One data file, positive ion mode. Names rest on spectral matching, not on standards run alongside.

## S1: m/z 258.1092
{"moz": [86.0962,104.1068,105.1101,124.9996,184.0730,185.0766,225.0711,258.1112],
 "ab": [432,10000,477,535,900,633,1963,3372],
 "ion": ["C5H12N+","C5H14NO+","","C2H6O4P+","C5H15NO4P+","","","C8H21NO6P+ precursor"]}
Identity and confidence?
[M+H]+, C8H20NO6P, C[N+](C)(C)CCOP(=O)([O-])OCC(O)CO, Glycero-3-phosphocholine [level 2]. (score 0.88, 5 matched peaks). Eluted at 1.6 min.

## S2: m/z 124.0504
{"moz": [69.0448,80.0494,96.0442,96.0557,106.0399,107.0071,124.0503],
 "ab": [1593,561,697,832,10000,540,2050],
 "ion": ["C3H5N2+","","","C4H6N3+","C5H4N3+","","C5H6N3O+ precursor"]}
Best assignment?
C5H6N3O+; most likely C5H5N3O as [M+H]+. No structure assigned. Eluted at 1.8 min.
Structure candidates for C5H5N3O [M+H]+, most likely first: N=CC(=O)c1cnc[nH]1 (in silico) (0.17); N-(2-pyrimidinyl)formamide, O=CNc1ncccn1 (0.05); something else (0.78)

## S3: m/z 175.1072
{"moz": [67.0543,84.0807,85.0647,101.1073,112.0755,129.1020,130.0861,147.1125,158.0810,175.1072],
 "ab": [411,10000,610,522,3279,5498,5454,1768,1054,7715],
 "ion": ["C5H7+","C5H10N+","C5H9O+","C5H13N2+","C6H10NO+","C6H13N2O+","C6H12NO2+","C6H15N2O2+","C7H12NO3+","C7H15N2O3+ precursor"]}
What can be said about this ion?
C7H15N2O3+; most likely C7H14N2O3 as [M+H]+. No structure assigned. Eluted at 1.8 min.

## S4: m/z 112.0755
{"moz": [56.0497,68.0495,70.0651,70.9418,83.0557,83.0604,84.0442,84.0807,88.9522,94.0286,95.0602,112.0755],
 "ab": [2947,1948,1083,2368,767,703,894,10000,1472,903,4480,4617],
 "ion": ["C3H6N+","C4H6N+","C4H8N+","","","","C4H6NO+","C5H10N+","","","","C6H10NO+ precursor"]}
Which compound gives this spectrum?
Ion formula C6H10NO+; adduct and structure open. Possibly formed in the source. Eluted at 2.3 min.

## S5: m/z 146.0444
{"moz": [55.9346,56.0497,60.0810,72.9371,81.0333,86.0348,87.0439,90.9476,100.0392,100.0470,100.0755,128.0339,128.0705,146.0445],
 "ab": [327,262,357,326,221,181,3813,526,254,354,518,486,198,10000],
 "ion": ["","C3H6N+","","","","","C4H7O2+","","C4H6NO2+","","","C5H6NO3+","","C5H8NO4+ precursor"]}
Best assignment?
Ion formula C5H8NO4+; adduct and structure open. Eluted at 2.5 min.

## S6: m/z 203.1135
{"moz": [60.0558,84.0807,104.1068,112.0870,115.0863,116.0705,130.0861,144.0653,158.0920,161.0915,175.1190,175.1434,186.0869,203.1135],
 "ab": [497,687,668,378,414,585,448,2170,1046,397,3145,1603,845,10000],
 "ion": ["","C5H10N+","C5H14NO+","C5H10N3+","C5H11N2O+","C5H10NO2+","C6H12NO2+","C6H10NO3+","C6H12N3O2+","C6H13N2O3+","C6H15N4O2+","","C7H12N3O3+","C7H15N4O3+ precursor"]}
Identity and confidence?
Ion formula C7H15N4O3+; adduct and structure open. Eluted at 2.6 min.

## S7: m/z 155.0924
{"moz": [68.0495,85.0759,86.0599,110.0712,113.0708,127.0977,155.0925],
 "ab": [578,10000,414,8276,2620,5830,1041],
 "ion": ["C4H6N+","C4H9N2+","C4H8NO+","C5H8N3+","C5H9N2O+","C5H11N4+","C6H11N4O+ precursor"]}
Which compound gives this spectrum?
C6H11N4O+; most likely C6H10N4O as [M+H]+. No structure assigned. Eluted at 2.6 min.

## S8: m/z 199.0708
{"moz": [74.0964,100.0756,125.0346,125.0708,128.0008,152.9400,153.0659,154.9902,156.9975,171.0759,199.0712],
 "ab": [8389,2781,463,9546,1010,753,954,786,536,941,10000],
 "ion": ["","C5H10NO+","C5H5N2O2+","C6H9N2O+","","","C7H9N2O2+","","","C7H11N2O3+","C8H11N2O4+ precursor"]}
What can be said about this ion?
Ion formula C8H11N2O4+; adduct and structure open. Eluted at 2.7 min.

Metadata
Source: Homo sapiens
Preparation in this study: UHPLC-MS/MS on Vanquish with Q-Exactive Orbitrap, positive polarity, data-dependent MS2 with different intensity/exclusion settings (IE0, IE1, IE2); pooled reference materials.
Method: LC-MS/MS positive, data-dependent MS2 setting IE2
Material: serum (reference material SRM 909c)
Data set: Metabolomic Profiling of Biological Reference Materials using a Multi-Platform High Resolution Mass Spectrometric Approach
